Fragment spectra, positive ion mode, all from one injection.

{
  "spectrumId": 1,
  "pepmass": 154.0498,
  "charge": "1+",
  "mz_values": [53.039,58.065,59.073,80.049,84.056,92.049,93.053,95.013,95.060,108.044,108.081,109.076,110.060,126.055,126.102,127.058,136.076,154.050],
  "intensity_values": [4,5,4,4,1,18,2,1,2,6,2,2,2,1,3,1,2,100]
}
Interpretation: Ion C7H8NO3+, likely [M+H]+ of C7H7NO3; structure open. (p = 0.96). Elutes at 6.1 min.
Annotated peaks: 53.039: C4H5+; 80.049: C5H6N+ (C2H2O3 lost); 92.049: C6H6N+ (CH2O3 lost); 95.013: C5H3O2+ (C2H5NO lost); 108.044: C6H6NO+ (CH2O2 lost); 110.060: C6H8NO+ (CO2 lost); 126.055: C6H8NO2+ (CO lost); 154.050: precursor

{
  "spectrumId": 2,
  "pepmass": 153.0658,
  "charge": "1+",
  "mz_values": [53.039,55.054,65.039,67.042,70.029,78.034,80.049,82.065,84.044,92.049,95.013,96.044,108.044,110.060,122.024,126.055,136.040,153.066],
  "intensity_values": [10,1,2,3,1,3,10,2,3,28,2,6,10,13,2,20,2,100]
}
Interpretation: Tentative: N1-Methyl-2-pyridone-5-carboxamide (C7H8N2O2, [M+H]+), Cn1cc(C(=N)O)ccc1=O, or a close isomer. The isomer Cn1ccc(=O)c(C(=N)O)c1 fits about as well. Compound class: Organoheterocyclic compounds > Pyridines and derivatives. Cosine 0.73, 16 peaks. Elutes at 6.1 min.
Annotated peaks: 53.039: C4H5+; 55.054: C4H7+ (C3H2N2O2 lost); 65.039: C5H5+ (C2H4N2O2 lost); 70.029: C3H4NO+ (C4H5NO lost); 78.034: C5H4N+ (C2H5NO2 lost); 80.049: C5H6N+ (C2H3NO2 lost); 82.065: C5H8N+ (C2HNO2 lost); 84.044: C4H6NO+ (C3H3NO lost); 92.049: C6H6N+ (CH3NO2 lost); 108.044: C6H6NO+ (CH3NO lost); 110.060: C6H8NO+ (HNCO lost); 122.024: C6H4NO2+ (CH5N lost); 136.040: C7H6NO2+ (NH3 lost); 153.066: precursor

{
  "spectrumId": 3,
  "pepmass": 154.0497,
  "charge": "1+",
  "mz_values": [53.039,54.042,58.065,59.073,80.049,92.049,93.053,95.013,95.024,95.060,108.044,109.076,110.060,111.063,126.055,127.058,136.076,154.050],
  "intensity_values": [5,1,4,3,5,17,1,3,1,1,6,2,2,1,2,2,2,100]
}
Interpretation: Ion C7H8NO3+, likely [M+H]+ of C7H7NO3; structure open. (p = 0.94). Elutes at 6.1 min.
Annotated peaks: 53.039: C4H5+; 80.049: C5H6N+ (C2H2O3 lost); 92.049: C6H6N+ (CH2O3 lost); 95.013: C5H3O2+ (C2H5NO lost); 108.044: C6H6NO+ (CH2O2 lost); 110.060: C6H8NO+ (CO2 lost); 126.055: C6H8NO2+ (CO lost); 154.050: precursor

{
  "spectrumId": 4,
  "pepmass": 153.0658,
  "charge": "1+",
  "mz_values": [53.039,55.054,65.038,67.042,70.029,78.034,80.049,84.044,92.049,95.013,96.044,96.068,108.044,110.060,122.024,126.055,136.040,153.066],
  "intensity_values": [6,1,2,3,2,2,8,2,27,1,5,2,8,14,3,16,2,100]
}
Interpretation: [M+H]+ of C7H8N2O2. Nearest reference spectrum N1-Methyl-2-pyridone-5-carboxamide, Cn1cc(C(=N)O)ccc1=O; the fit is partial, so an isomer is as likely. Belongs to Organoheterocyclic compounds / Pyridines and derivatives. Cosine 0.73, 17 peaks. Elutes at 6.1 min.
Annotated peaks: 53.039: C4H5+; 55.054: C4H7+ (C3H2N2O2 lost); 65.038: C5H5+ (C2H4N2O2 lost); 70.029: C3H4NO+ (C4H5NO lost); 78.034: C5H4N+ (C2H5NO2 lost); 80.049: C5H6N+ (C2H3NO2 lost); 84.044: C4H6NO+ (C3H3NO lost); 92.049: C6H6N+ (CH3NO2 lost); 108.044: C6H6NO+ (CH3NO lost); 110.060: C6H8NO+ (HNCO lost); 122.024: C6H4NO2+ (CH5N lost); 136.040: C7H6NO2+ (NH3 lost); 153.066: precursor

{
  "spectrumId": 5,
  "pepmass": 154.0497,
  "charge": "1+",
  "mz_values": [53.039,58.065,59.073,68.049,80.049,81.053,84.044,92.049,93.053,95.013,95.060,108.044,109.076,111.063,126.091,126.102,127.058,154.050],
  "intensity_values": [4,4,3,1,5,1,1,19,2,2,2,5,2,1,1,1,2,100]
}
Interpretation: Ion C7H8NO3+, likely [M+H]+ of C7H7NO3; structure open. (p = 0.95). Elutes at 6.2 min.
Annotated peaks: 53.039: C4H5+; 68.049: C4H6N+ (C3H2O3 lost); 80.049: C5H6N+ (C2H2O3 lost); 84.044: C4H6NO+ (C3H2O2 lost); 92.049: C6H6N+ (CH2O3 lost); 95.013: C5H3O2+ (C2H5NO lost); 108.044: C6H6NO+ (CH2O2 lost); 154.050: precursor

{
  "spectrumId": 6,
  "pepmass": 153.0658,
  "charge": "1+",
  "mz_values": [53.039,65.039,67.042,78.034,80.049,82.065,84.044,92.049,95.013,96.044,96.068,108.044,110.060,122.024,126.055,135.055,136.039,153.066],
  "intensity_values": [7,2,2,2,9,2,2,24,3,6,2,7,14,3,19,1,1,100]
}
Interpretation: [M+H]+ of C7H8N2O2. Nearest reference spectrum N1-Methyl-2-pyridone-5-carboxamide, n1(C)cc(C(=N)O)ccc1=O; the fit is partial, so an isomer is as likely. Belongs to Organoheterocyclic compounds / Pyridines and derivatives. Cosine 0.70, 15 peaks. Elutes at 6.2 min.
Annotated peaks: 53.039: C4H5+; 65.039: C5H5+ (C2H4N2O2 lost); 78.034: C5H4N+ (C2H5NO2 lost); 80.049: C5H6N+ (C2H3NO2 lost); 82.065: C5H8N+ (C2HNO2 lost); 84.044: C4H6NO+ (C3H3NO lost); 92.049: C6H6N+ (CH3NO2 lost); 108.044: C6H6NO+ (CH3NO lost); 110.060: C6H8NO+ (HNCO lost); 122.024: C6H4NO2+ (CH5N lost); 135.055: C7H7N2O+ (H2O lost); 136.039: C7H6NO2+ (NH3 lost); 153.066: precursor

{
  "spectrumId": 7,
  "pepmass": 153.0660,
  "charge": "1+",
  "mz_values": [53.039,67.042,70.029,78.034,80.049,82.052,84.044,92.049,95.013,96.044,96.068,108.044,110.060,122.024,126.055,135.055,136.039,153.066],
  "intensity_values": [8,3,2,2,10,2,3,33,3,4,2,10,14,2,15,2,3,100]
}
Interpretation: [M+H]+ of C7H8N2O2: N1-Methyl-2-pyridone-5-carboxamide, Cn1cc(C(N)=O)ccc1=O, or an isomer much like it. Likely class: Pyridines and derivatives. (p = 0.97). Elutes at 6.3 min.
Candidates for C7H8N2O2 [M+H]+, with the chance of each: N1-Methyl-2-pyridone-5-carboxamide, Cn1cc(C(N)=O)ccc1=O 0.48; not listed 0.52
Annotated peaks: 53.039: C4H5+; 70.029: C3H4NO+ (C4H5NO lost); 78.034: C5H4N+ (C2H5NO2 lost); 80.049: C5H6N+ (C2H3NO2 lost); 84.044: C4H6NO+ (C3H3NO lost); 92.049: C6H6N+ (CH3NO2 lost); 95.013: C5H3O2+ (C2H6N2 lost); 96.044: C5H6NO+ (C2H3NO lost); 108.044: C6H6NO+ (CH3NO lost); 110.060: C6H8NO+ (HNCO lost); 122.024: C6H4NO2+ (CH5N lost); 126.055: C6H8NO2+ (HCN lost); 135.055: C7H7N2O+ (H2O lost); 136.039: C7H6NO2+ (NH3 lost); 153.066: precursor

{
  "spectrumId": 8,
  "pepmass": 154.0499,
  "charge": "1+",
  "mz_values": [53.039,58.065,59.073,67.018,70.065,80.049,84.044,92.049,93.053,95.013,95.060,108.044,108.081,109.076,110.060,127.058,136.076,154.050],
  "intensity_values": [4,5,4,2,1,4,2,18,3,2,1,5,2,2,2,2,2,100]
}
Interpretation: Ion C7H8NO3+, likely [M+H]+ of C7H7NO3; structure open. (p = 0.95). Elutes at 6.3 min.
Annotated peaks: 53.039: C4H5+; 67.018: C4H3O+ (C3H5NO2 lost); 70.065: C4H8N+ (C3O3 lost); 80.049: C5H6N+ (C2H2O3 lost); 84.044: C4H6NO+ (C3H2O2 lost); 92.049: C6H6N+ (CH2O3 lost); 95.013: C5H3O2+ (C2H5NO lost); 108.044: C6H6NO+ (CH2O2 lost); 110.060: C6H8NO+ (CO2 lost); 154.050: precursor

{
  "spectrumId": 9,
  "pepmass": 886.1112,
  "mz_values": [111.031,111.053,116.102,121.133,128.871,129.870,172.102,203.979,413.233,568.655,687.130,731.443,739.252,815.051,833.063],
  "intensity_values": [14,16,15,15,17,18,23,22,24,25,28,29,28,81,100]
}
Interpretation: No annotation. Elutes at 6.3 min.

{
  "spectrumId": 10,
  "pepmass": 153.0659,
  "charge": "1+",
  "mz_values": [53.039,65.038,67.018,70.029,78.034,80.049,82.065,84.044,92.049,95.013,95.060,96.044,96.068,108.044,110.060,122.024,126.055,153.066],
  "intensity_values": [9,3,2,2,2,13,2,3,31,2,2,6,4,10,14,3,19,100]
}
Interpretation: Level 3: C7H8N2O2 | [M+H]+ | N1-Methyl-2-pyridone-5-carboxamide or isomer | Cn1cc(C(=N)O)ccc1=O Could also be Cn1ccc(=O)c(C(=N)O)c1. Class: Organoheterocyclic compounds / Pyridines and derivatives. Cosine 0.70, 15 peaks. Elutes at 6.3 min.
Annotated peaks: 53.039: C4H5+; 65.038: C5H5+ (C2H4N2O2 lost); 70.029: C3H4NO+ (C4H5NO lost); 78.034: C5H4N+ (C2H5NO2 lost); 80.049: C5H6N+ (C2H3NO2 lost); 82.065: C5H8N+ (C2HNO2 lost); 84.044: C4H6NO+ (C3H3NO lost); 92.049: C6H6N+ (CH3NO2 lost); 108.044: C6H6NO+ (CH3NO lost); 110.060: C6H8NO+ (HNCO lost); 122.024: C6H4NO2+ (CH5N lost); 153.066: precursor

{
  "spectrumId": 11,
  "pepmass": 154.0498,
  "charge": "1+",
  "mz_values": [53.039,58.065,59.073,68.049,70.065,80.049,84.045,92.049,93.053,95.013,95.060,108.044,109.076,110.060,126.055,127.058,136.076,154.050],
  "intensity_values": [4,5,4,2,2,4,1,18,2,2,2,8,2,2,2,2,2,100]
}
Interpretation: Ion C7H8NO3+, likely [M+H]+ of C7H7NO3; structure open. (p = 0.96). Elutes at 6.3 min.
Annotated peaks: 53.039: C4H5+; 68.049: C4H6N+ (C3H2O3 lost); 70.065: C4H8N+ (C3O3 lost); 80.049: C5H6N+ (C2H2O3 lost); 84.045: C4H6NO+ (C3H2O2 lost); 92.049: C6H6N+ (CH2O3 lost); 95.013: C5H3O2+ (C2H5NO lost); 108.044: C6H6NO+ (CH2O2 lost); 110.060: C6H8NO+ (CO2 lost); 126.055: C6H8NO2+ (CO lost); 154.050: precursor

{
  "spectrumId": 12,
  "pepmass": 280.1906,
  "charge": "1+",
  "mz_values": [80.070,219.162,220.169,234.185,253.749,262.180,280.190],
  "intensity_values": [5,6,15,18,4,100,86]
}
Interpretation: Ion C16H26NO3+, likely [M+H]+ of C16H25NO3; structure open. (p = 0.87). Elutes at 6.3 min.
Annotated peaks: 220.169: C14H22NO+ (C2H4O2 lost); 234.185: C15H24NO+ (CH2O2 lost); 262.180: C16H24NO2+ (H2O lost); 280.190: precursor

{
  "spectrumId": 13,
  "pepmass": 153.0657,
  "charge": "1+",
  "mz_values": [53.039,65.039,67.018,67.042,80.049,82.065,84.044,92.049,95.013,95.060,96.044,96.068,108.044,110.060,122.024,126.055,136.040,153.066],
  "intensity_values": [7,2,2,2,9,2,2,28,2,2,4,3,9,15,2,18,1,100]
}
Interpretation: [M+H]+ of C7H8N2O2: N1-Methyl-2-pyridone-5-carboxamide, Cn1cc(C(N)=O)ccc1=O, or an isomer much like it. Likely class: Pyridines and derivatives. (p = 0.97). Elutes at 6.4 min.
Candidates for C7H8N2O2 [M+H]+, with the chance of each: N1-Methyl-2-pyridone-5-carboxamide, Cn1cc(C(N)=O)ccc1=O 0.48; not listed 0.52
Annotated peaks: 53.039: C4H5+; 65.039: C5H5+ (C2H4N2O2 lost); 67.018: C4H3O+ (C3H6N2O lost); 80.049: C5H6N+ (C2H3NO2 lost); 82.065: C5H8N+ (C2HNO2 lost); 84.044: C4H6NO+ (C3H3NO lost); 92.049: C6H6N+ (CH3NO2 lost); 95.013: C5H3O2+ (C2H6N2 lost); 95.060: C5H7N2+ (C2H2O2 lost); 96.044: C5H6NO+ (C2H3NO lost); 108.044: C6H6NO+ (CH3NO lost); 110.060: C6H8NO+ (HNCO lost); 122.024: C6H4NO2+ (CH5N lost); 126.055: C6H8NO2+ (HCN lost); 136.040: C7H6NO2+ (NH3 lost); 153.066: precursor

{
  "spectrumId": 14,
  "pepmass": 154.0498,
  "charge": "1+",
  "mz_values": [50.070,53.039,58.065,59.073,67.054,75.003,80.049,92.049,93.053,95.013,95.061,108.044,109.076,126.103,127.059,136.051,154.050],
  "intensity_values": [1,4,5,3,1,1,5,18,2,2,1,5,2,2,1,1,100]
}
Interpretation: Ion C7H8NO3+, likely [M+H]+ of C7H7NO3; structure open. (p = 0.93). Elutes at 6.4 min.
Annotated peaks: 53.039: C4H5+; 67.054: C5H7+ (C2HNO3 lost); 80.049: C5H6N+ (C2H2O3 lost); 92.049: C6H6N+ (CH2O3 lost); 95.013: C5H3O2+ (C2H5NO lost); 108.044: C6H6NO+ (CH2O2 lost); 154.050: precursor

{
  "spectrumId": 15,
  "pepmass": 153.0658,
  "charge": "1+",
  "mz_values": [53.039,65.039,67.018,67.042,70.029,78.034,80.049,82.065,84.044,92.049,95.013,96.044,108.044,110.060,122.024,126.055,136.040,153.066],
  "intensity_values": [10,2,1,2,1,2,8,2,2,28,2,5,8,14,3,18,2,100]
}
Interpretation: [M+H]+ of C7H8N2O2: N1-Methyl-2-pyridone-5-carboxamide, Cn1cc(C(N)=O)ccc1=O, or an isomer much like it. Likely class: Pyridines and derivatives. (p = 0.97). Elutes at 6.4 min.
Candidates for C7H8N2O2 [M+H]+, with the chance of each: N1-Methyl-2-pyridone-5-carboxamide, Cn1cc(C(N)=O)ccc1=O 0.48; not listed 0.52
Annotated peaks: 53.039: C4H5+; 65.039: C5H5+ (C2H4N2O2 lost); 67.018: C4H3O+ (C3H6N2O lost); 70.029: C3H4NO+ (C4H5NO lost); 78.034: C5H4N+ (C2H5NO2 lost); 80.049: C5H6N+ (C2H3NO2 lost); 82.065: C5H8N+ (C2HNO2 lost); 84.044: C4H6NO+ (C3H3NO lost); 92.049: C6H6N+ (CH3NO2 lost); 95.013: C5H3O2+ (C2H6N2 lost); 96.044: C5H6NO+ (C2H3NO lost); 108.044: C6H6NO+ (CH3NO lost); 110.060: C6H8NO+ (HNCO lost); 122.024: C6H4NO2+ (CH5N lost); 126.055: C6H8NO2+ (HCN lost); 136.040: C7H6NO2+ (NH3 lost); 153.066: precursor

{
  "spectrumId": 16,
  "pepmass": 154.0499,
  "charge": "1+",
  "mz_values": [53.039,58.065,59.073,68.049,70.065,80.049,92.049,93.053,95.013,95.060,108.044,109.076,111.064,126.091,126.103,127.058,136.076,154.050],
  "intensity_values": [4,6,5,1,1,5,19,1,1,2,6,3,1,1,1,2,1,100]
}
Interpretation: Ion C7H8NO3+, likely [M+H]+ of C7H7NO3; structure open. (p = 0.95). Elutes at 6.4 min.
Annotated peaks: 53.039: C4H5+; 68.049: C4H6N+ (C3H2O3 lost); 70.065: C4H8N+ (C3O3 lost); 80.049: C5H6N+ (C2H2O3 lost); 92.049: C6H6N+ (CH2O3 lost); 95.013: C5H3O2+ (C2H5NO lost); 108.044: C6H6NO+ (CH2O2 lost); 154.050: precursor

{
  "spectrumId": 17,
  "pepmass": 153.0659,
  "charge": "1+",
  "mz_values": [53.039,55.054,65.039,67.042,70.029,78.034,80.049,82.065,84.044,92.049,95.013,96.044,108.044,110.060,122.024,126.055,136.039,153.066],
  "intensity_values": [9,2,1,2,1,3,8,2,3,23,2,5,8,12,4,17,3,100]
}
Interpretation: Level 3: C7H8N2O2 | [M+H]+ | N1-Methyl-2-pyridone-5-carboxamide or isomer | Cn1cc(C(=N)O)ccc1=O. Compound class: Pyridines and derivatives. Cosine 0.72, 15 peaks. Elutes at 6.5 min.
Annotated peaks: 53.039: C4H5+; 55.054: C4H7+ (C3H2N2O2 lost); 65.039: C5H5+ (C2H4N2O2 lost); 70.029: C3H4NO+ (C4H5NO lost); 78.034: C5H4N+ (C2H5NO2 lost); 80.049: C5H6N+ (C2H3NO2 lost); 82.065: C5H8N+ (C2HNO2 lost); 84.044: C4H6NO+ (C3H3NO lost); 92.049: C6H6N+ (CH3NO2 lost); 108.044: C6H6NO+ (CH3NO lost); 110.060: C6H8NO+ (HNCO lost); 122.024: C6H4NO2+ (CH5N lost); 136.039: C7H6NO2+ (NH3 lost); 153.066: precursor

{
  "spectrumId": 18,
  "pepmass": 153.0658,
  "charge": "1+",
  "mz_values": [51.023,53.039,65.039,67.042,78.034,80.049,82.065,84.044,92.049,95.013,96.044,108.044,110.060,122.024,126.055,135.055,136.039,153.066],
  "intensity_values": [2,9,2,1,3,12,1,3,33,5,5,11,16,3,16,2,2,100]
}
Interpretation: [M+H]+ of C7H8N2O2: N1-Methyl-2-pyridone-5-carboxamide, Cn1cc(C(N)=O)ccc1=O, or an isomer much like it. Likely class: Pyridines and derivatives. (p = 0.97). Elutes at 6.5 min.
Candidates for C7H8N2O2 [M+H]+, with the chance of each: N1-Methyl-2-pyridone-5-carboxamide, Cn1cc(C(N)=O)ccc1=O 0.48; not listed 0.52
Annotated peaks: 51.023: C4H3+; 53.039: C4H5+; 65.039: C5H5+ (C2H4N2O2 lost); 78.034: C5H4N+ (C2H5NO2 lost); 80.049: C5H6N+ (C2H3NO2 lost); 82.065: C5H8N+ (C2HNO2 lost); 84.044: C4H6NO+ (C3H3NO lost); 92.049: C6H6N+ (CH3NO2 lost); 95.013: C5H3O2+ (C2H6N2 lost); 96.044: C5H6NO+ (C2H3NO lost); 108.044: C6H6NO+ (CH3NO lost); 110.060: C6H8NO+ (HNCO lost); 122.024: C6H4NO2+ (CH5N lost); 126.055: C6H8NO2+ (HCN lost); 135.055: C7H7N2O+ (H2O lost); 136.039: C7H6NO2+ (NH3 lost); 153.066: precursor

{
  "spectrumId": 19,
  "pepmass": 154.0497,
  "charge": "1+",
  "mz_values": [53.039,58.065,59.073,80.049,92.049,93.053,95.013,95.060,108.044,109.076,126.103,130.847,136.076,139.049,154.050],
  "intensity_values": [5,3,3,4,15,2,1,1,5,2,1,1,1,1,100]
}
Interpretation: Ion C7H8NO3+, likely [M+H]+ of C7H7NO3; structure open. (p = 0.94). Elutes at 6.5 min.
Annotated peaks: 53.039: C4H5+; 80.049: C5H6N+ (C2H2O3 lost); 92.049: C6H6N+ (CH2O3 lost); 95.013: C5H3O2+ (C2H5NO lost); 108.044: C6H6NO+ (CH2O2 lost); 154.050: precursor

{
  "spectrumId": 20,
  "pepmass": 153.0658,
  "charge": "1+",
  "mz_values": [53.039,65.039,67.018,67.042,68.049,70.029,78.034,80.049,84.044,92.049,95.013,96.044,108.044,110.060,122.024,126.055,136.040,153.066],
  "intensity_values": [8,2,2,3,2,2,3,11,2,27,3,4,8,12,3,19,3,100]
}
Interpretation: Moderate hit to N1-Methyl-2-pyridone-5-carboxamide, c1c(C(=N)O)ccc(=O)n1C; C7H8N2O2 as [M+H]+. The formula is firmer than the structure. Alternative with the same formula: Cn1ccc(=O)c(C(=N)O)c1. Belongs to Pyridines and derivatives. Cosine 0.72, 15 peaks. Elutes at 6.6 min.
Annotated peaks: 53.039: C4H5+; 65.039: C5H5+ (C2H4N2O2 lost); 68.049: C4H6N+ (C3H3NO2 lost); 70.029: C3H4NO+ (C4H5NO lost); 78.034: C5H4N+ (C2H5NO2 lost); 80.049: C5H6N+ (C2H3NO2 lost); 84.044: C4H6NO+ (C3H3NO lost); 92.049: C6H6N+ (CH3NO2 lost); 108.044: C6H6NO+ (CH3NO lost); 110.060: C6H8NO+ (HNCO lost); 122.024: C6H4NO2+ (CH5N lost); 136.040: C7H6NO2+ (NH3 lost); 153.066: precursor

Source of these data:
Mass spectrometer: Orbitrap Fusion Lumos
Sample metadata: run type: blank; method: C18 reverse phase, positive ESI, Orbitrap Fusion Lumos
Project: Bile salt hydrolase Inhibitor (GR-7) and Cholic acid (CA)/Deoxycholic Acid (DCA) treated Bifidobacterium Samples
